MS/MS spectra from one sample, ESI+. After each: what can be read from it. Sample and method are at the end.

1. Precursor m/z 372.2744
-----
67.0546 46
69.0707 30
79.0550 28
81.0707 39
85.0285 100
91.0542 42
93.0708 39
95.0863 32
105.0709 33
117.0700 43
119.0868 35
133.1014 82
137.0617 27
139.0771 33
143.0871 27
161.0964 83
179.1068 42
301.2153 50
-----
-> acylcarnitine; CAR 13:1;O; C20H37NO5; [M+H]+. Only the carbons, unsaturation and extra oxygens of the chain are known. tR 258 s.
Fragment ions: 67.0546 C5H7+; 69.0707 C5H9+; 79.0550 C6H7+; 81.0707 C6H9+; 85.0285 C4H5O2+; 91.0542 C7H7+; 93.0708 C7H9+; 95.0863 C7H11+; 105.0709 C8H9+; 117.0700 C9H9+; 133.1014 C10H13+; 161.0964 C11H13O+; 179.1068 C11H15O2+; 301.2153 C20H29O2+

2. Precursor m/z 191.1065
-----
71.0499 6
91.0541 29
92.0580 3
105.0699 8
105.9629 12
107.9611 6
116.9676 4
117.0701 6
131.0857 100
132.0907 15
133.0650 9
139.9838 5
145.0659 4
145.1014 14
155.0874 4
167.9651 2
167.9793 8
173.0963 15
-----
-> Ion formula C12H15O2+; adduct and structure open. Confidence 1.00. tR 258 s.
Fragment ions: 71.0499 C4H7O+; 91.0541 C7H7+; 105.0699 C8H9+; 117.0701 C9H9+; 131.0857 C10H11+; 133.0650 C9H9O+; 145.1014 C11H13+; 173.0963 C12H13O+

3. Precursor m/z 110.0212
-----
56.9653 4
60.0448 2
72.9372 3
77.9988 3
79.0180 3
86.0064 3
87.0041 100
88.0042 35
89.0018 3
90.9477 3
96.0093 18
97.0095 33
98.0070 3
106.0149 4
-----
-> No confident match or formula. tR 272 s.

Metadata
Organism: Mus musculus
Mass spectrometer: Q-Exactive
Preparation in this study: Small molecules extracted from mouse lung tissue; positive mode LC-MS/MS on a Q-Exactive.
Sample: time: 4 weeks; treatment: intermittent hypoxia/hypercapnia (IHH); method: positive mode LC-MS/MS, Q-Exactive; setting: In chamber; genotype: LDLR knockout; latitude and longitude as deposited: 32.84 N, 117.26 W; medium: high-fat diet; material: lung tissue
Project: Mouse Lung Tissue Extract
Tags: Mouse, Lung
